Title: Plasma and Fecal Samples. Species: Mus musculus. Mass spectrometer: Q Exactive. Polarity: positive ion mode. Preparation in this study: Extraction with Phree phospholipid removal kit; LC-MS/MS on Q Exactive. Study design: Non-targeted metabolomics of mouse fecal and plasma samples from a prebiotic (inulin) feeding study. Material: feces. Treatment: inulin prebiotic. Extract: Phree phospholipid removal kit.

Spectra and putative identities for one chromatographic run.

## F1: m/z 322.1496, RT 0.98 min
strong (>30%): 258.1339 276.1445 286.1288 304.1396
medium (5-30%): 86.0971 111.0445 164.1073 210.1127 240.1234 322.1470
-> Fragments: 304.1396 C13H22NO7+, 286.1288 C13H20NO6+, 276.1445 C12H22NO6+, 258.1339 C12H20NO5+. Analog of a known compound (CC(C)(C)C(N)C(=O)OCC(=O)C(O)C(O)C(O)CO); mass difference +27.9949, +CO. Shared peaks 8, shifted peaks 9. Ion C13H24NO8+, neutral C13H23NO8. Treat the relationship as a lead only.

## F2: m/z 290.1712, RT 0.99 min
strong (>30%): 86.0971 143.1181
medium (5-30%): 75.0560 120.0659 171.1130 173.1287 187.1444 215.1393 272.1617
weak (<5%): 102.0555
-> Ion C12H24N3O5+, likely [M+H]+ of C12H23N3O5; structure open. Likely class: Carboxylic acids and derivatives.
Chance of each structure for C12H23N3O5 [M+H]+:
- Leu-Ser-Ala, CC(C)CC(N)C(=O)NC(CO)C(=O)NC(C)C(=O)O (0.08)
- Ser-Leu-Ala, CC(C)CC(NC(=O)C(N)CO)C(=O)NC(C)C(=O)O (0.07)
- Gly-Leu-Thr, CC(C)CC(NC(=O)CN)C(=O)NC(C(=O)O)C(C)O (0.06)
- something else (0.79)

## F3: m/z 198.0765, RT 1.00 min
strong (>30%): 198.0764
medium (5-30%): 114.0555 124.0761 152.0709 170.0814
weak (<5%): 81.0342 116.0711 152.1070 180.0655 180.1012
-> Peaks explained: 170.0814 C8H12NO3+, 124.0761 C7H10NO+. Composition C9H12NO4+; not identified further.
Chance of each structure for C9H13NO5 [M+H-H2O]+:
- Succinyl-L-proline, O=C(O)CCC(=O)N1CCCC1C(=O)O (0.19)
- something else (0.81)

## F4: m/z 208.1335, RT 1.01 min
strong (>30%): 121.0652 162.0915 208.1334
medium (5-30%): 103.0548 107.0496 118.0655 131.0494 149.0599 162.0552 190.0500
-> Fragment formulas: 162.0915 C10H12NO+, 149.0599 C9H9O2+, 131.0494 C9H7O+, 121.0652 C8H9O+, 107.0496 C7H7O+, 103.0548 C8H7+. Composition C12H18NO2+; not identified further.

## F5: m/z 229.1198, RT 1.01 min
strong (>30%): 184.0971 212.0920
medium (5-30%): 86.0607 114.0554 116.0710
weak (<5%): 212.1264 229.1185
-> Assigned ions: 212.0920 C10H14NO4+, 184.0971 C9H14NO3+, 116.0710 C5H10NO2+. Ion C10H17N2O4+, likely [M+H]+ of C10H16N2O4; structure open. Likely class: Carboxylic acids and derivatives.
Chance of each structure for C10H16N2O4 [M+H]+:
- NC(=O)CCCC(=O)N1CCCC1C(=O)O (in silico) (0.21)
- something else (0.79)

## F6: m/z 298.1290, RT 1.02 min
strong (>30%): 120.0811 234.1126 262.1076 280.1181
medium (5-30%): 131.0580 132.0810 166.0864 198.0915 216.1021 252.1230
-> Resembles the [M+H]+ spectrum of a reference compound (O=CC(NC(Cc1ccccc1)C(=O)O)C(O)C(O)C(O)CO, m/z 328.1391); the precursor differs by -CH2O. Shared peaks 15, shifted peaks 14. That gives C14H19NO6 ([M+H]+). Treat the relationship as a lead only.

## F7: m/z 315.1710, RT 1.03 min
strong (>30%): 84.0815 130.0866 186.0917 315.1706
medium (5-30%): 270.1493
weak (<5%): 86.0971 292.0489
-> Peaks explained: 186.0917 C12H12NO+, 84.0815 C5H10N+. Composition C18H23N2O3+; not identified further.

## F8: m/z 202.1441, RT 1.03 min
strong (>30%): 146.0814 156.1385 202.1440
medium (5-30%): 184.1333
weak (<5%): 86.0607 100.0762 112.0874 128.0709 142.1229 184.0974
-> Assigned ions: 156.1385 C9H18NO+, 146.0814 C6H12NO3+. Composition C10H20NO3+; not identified further. Likely class: Carboxylic acids and derivatives.

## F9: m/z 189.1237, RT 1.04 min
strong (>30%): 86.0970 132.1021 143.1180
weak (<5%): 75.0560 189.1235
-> Fragment formulas: 143.1180 C7H15N2O+, 132.1021 C6H14NO2+, 86.0970 C5H12N+, 75.0560 C2H7N2O+. Composition C8H17N2O3+; not identified further. Likely class: Carboxylic acids and derivatives.

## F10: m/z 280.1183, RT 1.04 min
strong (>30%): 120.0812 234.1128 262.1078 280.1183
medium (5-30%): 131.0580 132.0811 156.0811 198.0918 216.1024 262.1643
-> Composition C14H18NO5+; not identified further. Likely class: Carboxylic acids and derivatives.

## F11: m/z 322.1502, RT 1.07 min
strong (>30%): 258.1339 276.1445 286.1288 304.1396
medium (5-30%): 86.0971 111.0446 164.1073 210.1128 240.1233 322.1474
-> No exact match. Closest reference: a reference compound, CC(C)(C)C(N)C(=O)OCC(=O)C(O)C(O)C(O)CO ([M+H]+ 294.1547), shifted by +27.9949 (+CO). 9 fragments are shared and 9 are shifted. That gives C13H23NO8 ([M+H]+). The link is tentative.

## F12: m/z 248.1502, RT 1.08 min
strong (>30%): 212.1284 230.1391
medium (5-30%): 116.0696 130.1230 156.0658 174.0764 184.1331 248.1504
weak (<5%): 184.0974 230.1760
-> Fragment formulas: 230.1391 C11H20NO4+, 212.1284 C11H18NO3+, 174.0764 C7H12NO4+. Ion C11H22NO5+, likely [M+H]+ of C11H21NO5; structure open.

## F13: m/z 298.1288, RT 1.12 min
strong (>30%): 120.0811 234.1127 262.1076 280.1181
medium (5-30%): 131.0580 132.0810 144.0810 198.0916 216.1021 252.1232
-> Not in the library, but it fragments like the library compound (O=CC(NC(Cc1ccccc1)C(=O)O)C(O)C(O)C(O)CO) offset by -30.0106 = -CH2O. (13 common, 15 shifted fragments) Formula C14H19NO6, [M+H]+. The link is tentative.

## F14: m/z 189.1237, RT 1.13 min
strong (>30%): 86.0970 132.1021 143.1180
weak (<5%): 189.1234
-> Fragment formulas: 143.1180 C7H15N2O+, 132.1021 C6H14NO2+, 86.0970 C5H12N+. Ion C8H17N2O3+, likely [M+H]+ of C8H16N2O3; structure open. Likely class: Carboxylic acids and derivatives.
Chance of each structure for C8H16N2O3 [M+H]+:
- Gly-Ile, CCC(C)C(NC(=O)CN)C(=O)O (0.16)
- Gly-Leu, CC(C)CC(NC(=O)CN)C(=O)O (0.12)
- something else (0.72)

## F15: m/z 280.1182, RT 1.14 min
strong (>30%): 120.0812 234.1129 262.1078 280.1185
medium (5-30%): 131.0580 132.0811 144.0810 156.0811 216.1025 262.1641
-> Composition C14H18NO5+; not identified further. Likely class: Carboxylic acids and derivatives.

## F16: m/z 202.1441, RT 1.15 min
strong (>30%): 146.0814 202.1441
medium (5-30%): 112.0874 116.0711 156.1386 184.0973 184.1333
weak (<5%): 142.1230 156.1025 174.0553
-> Composition C10H20NO3+; not identified further.

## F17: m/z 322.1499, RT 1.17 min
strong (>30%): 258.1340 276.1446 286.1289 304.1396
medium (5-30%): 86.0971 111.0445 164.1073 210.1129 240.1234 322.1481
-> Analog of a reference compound (CC(C)(C)C(N)C(=O)OCC(=O)C(O)C(O)C(O)CO); mass difference +27.9949, +CO. 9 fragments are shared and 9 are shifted. Formula C13H23NO8, [M+H]+. The link is tentative.

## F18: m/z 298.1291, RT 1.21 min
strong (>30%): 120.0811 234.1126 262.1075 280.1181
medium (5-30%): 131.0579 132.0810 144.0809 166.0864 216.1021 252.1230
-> Fragments: 280.1181 C14H18NO5+, 262.1075 C14H16NO4+, 252.1230 C13H18NO4+, 234.1126 C13H16NO3+, 132.0810 C9H10N+, 120.0811 C8H10N+. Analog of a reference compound (O=CC(NC(Cc1ccccc1)C(=O)O)C(O)C(O)C(O)CO); mass difference -30.0106, -CH2O. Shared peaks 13, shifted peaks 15. So [M+H]+ of C14H19NO6. The formula is firmer than the structure.

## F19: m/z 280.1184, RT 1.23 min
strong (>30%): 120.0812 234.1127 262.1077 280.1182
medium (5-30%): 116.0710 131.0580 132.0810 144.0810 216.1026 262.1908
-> Fragments: 262.1077 C14H16NO4+, 234.1127 C13H16NO3+, 120.0812 C8H10N+. Composition C14H18NO5+; not identified further. Likely class: Carboxylic acids and derivatives.

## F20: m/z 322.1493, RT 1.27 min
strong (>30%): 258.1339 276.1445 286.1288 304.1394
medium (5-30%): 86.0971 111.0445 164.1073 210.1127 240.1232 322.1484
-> Assigned ions: 304.1394 C13H22NO7+, 286.1288 C13H20NO6+, 276.1445 C12H22NO6+, 258.1339 C12H20NO5+. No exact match. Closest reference: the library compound, CC(C)(C)C(N)C(=O)OCC(=O)C(O)C(O)C(O)CO ([M+H]+ 294.1547), shifted by +27.9949 (+CO). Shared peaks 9, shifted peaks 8. That gives C13H23NO8 ([M+H]+). The link is tentative.

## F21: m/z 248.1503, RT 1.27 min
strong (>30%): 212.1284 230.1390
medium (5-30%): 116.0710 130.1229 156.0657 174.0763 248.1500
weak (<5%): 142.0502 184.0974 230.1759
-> Ion C11H22NO5+, likely [M+H]+ of C11H21NO5; structure open.

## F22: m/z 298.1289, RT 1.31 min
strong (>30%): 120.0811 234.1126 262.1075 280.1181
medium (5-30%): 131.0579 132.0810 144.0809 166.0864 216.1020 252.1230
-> Main product ions: 280.1181 C14H18NO5+, 234.1126 C13H16NO3+. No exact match. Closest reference: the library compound, O=CC(NC(Cc1ccccc1)C(=O)O)C(O)C(O)C(O)CO ([M+H]+ 328.1391), shifted by -30.0106 (-CH2O). 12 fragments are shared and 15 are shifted. Formula C14H19NO6, [M+H]+. The formula is firmer than the structure.

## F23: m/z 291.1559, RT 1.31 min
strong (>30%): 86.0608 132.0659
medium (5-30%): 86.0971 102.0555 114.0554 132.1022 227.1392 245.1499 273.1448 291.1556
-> Ion C12H23N2O6+, likely [M+H]+ of C12H22N2O6; structure open. Likely class: Carboxylic acids and derivatives.
Chance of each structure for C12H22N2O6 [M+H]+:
- CCC(C)C(NC(=O)CNC(C(=O)O)C(C)O)C(=O)O (in silico) (0.07)
- CC(C)CC(NC(=O)CNC(C(=O)O)C(C)O)C(=O)O (in silico) (0.06)
- something else (0.87)

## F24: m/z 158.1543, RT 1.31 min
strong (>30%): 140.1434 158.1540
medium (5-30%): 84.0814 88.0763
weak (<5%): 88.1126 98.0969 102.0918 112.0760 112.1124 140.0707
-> Ion C9H20NO+, likely [M+H]+ of C9H19NO; structure open.
Chance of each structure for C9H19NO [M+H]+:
- N-pentylbutanamide, CCCCCNC(=O)CCC (0.10)
- something else (0.90)

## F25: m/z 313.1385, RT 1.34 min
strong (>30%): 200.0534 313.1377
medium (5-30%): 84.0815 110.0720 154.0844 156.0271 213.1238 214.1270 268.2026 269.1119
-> Fragment formulas: 269.1119 C10H18N2NaO5+, 213.1238 C10H17N2O3+, 200.0534 C6H11NNaO5+, 156.0271 C4H7NNaO4+, 154.0844 C6H13NNaO2+, 84.0815 C5H10N+. Ion C12H22N2NaO6+, likely [M+Na]+ of C12H22N2O6; structure open. Likely class: Carboxylic acids and derivatives.

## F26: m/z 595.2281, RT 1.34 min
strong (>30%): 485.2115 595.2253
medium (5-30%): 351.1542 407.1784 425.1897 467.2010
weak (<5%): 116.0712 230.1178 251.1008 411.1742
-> Unknown.

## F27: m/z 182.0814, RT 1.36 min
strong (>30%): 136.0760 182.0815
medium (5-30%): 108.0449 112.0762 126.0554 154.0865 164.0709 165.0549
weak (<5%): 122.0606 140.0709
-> Composition C9H12NO3+; not identified further.

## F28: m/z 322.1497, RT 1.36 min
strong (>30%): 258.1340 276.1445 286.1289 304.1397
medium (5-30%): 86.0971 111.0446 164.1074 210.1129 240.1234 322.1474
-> Fragment formulas: 304.1397 C13H22NO7+, 286.1289 C13H20NO6+, 276.1445 C12H22NO6+, 258.1340 C12H20NO5+. Level 3: related to the [M+H]+ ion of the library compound, CC(C)(C)C(N)C(=O)OCC(=O)C(O)C(O)C(O)CO, with +CO (+27.9949 Da). 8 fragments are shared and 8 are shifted. Formula C13H23NO8, [M+H]+. The link is tentative.

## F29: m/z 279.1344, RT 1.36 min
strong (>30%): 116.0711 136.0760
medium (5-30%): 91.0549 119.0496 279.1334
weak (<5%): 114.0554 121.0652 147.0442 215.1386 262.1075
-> Marker ions: 136.0760 tyrosine immonium, 91.0549 benzyl/tropylium. [M+H]+ of tyrosyl-proline (C14H18N2O4); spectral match. NC(Cc1ccc(O)cc1)C(=O)N1CCCC1C(=O)O. Compound class: Carboxylic acids and derivatives.

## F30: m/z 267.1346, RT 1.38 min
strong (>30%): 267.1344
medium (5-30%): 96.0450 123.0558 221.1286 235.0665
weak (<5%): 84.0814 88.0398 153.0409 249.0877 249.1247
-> Peaks explained: 221.1286 C12H17N2O2+, 123.0558 C6H7N2O+, 96.0450 C5H6NO+. Ion C13H19N2O4+, likely [M+H]+ of C13H18N2O4; structure open.

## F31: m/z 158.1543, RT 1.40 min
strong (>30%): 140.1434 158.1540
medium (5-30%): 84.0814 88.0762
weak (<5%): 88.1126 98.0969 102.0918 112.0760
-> Assigned ions: 140.1434 C9H18N+, 102.0918 C5H12NO+, 98.0969 C6H12N+, 88.0762 C4H10NO+, 84.0814 C5H10N+. Ion C9H20NO+, likely [M+H]+ of C9H19NO; structure open.
Chance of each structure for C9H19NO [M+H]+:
- N-pentylbutanamide, CCCCCNC(=O)CCC (0.10)
- something else (0.90)

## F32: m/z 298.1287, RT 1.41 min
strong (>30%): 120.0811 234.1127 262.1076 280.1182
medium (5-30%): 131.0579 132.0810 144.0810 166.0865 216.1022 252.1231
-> Fragment formulas: 280.1182 C14H18NO5+, 262.1076 C14H16NO4+, 252.1231 C13H18NO4+, 234.1127 C13H16NO3+, 132.0810 C9H10N+, 120.0811 C8H10N+. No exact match. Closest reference: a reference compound, O=CC(NC(Cc1ccccc1)C(=O)O)C(O)C(O)C(O)CO ([M+H]+ 328.1391), shifted by -30.0106 (-CH2O). 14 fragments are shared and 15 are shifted. Likely C14H19NO6, observed as [M+H]+. The formula is firmer than the structure.

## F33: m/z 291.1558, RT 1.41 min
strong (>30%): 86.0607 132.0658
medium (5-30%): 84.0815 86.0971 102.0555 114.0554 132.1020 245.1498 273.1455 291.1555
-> Peaks explained: 132.0658 C5H10NO3+, 86.0607 C4H8NO+. Ion C12H23N2O6+, likely [M+H]+ of C12H22N2O6; structure open. Likely class: Carboxylic acids and derivatives.
Chance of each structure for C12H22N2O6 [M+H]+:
- CCC(C)C(NC(=O)CNC(C(=O)O)C(C)O)C(=O)O (in silico) (0.07)
- CC(C)CC(NC(=O)CNC(C(=O)O)C(C)O)C(=O)O (in silico) (0.06)
- something else (0.87)

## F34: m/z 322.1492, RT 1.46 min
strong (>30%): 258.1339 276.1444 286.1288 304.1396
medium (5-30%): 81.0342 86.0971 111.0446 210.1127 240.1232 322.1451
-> Ion C13H24NO8+, likely [M+H]+ of C13H23NO8; structure open. Likely class: Carboxylic acids and derivatives.

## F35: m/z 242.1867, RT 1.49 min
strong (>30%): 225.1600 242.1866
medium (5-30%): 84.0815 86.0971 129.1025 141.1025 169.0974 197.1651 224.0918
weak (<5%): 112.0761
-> Fragment formulas: 225.1600 C12H21N2O2+, 197.1651 C11H21N2O+, 169.0974 C8H13N2O2+, 141.1025 C7H13N2O+, 86.0971 C5H12N+, 84.0815 C5H10N+. Ion C12H24N3O2+, likely [M+H]+ of C12H23N3O2; structure open.
Chance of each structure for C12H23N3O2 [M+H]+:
- 3-(4-aminobutyl)-6-(2-methylpropyl)piperazine-2,5-dione, CC(C)CC1NC(=O)C(CCCCN)NC1=O (0.40)
- 3-(4-aminobutyl)-6-[(2S)-butan-2-yl]piperazine-2,5-dione, CCC(C)C1NC(=O)C(CCCCN)NC1=O (in silico) (0.10)
- something else (0.50)

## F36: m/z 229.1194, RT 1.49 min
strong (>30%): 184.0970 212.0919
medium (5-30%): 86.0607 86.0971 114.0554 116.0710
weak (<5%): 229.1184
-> Ion C10H17N2O4+, likely [M+H]+ of C10H16N2O4; structure open. Likely class: Carboxylic acids and derivatives.
Chance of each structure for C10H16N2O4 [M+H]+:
- NC(=O)CCCC(=O)N1CCCC1C(=O)O (in silico) (0.21)
- something else (0.79)

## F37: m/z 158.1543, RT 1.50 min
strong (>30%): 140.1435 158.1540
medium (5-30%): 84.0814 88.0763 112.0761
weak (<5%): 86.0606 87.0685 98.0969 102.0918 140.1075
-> Ion C9H20NO+, likely [M+H]+ of C9H19NO; structure open.
Chance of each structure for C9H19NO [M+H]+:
- N-pentylbutanamide, CCCCCNC(=O)CCC (0.10)
- something else (0.90)

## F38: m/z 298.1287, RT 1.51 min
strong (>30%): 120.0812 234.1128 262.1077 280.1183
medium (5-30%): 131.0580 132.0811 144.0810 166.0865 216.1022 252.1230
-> Peaks explained: 280.1183 C14H18NO5+, 262.1077 C14H16NO4+, 252.1230 C13H18NO4+, 234.1128 C13H16NO3+, 132.0811 C9H10N+, 120.0812 C8H10N+. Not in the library, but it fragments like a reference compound (O=CC(NC(Cc1ccccc1)C(=O)O)C(O)C(O)C(O)CO) offset by -30.0106 = -CH2O. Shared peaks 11, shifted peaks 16. Formula C14H19NO6, [M+H]+. Treat the relationship as a lead only.
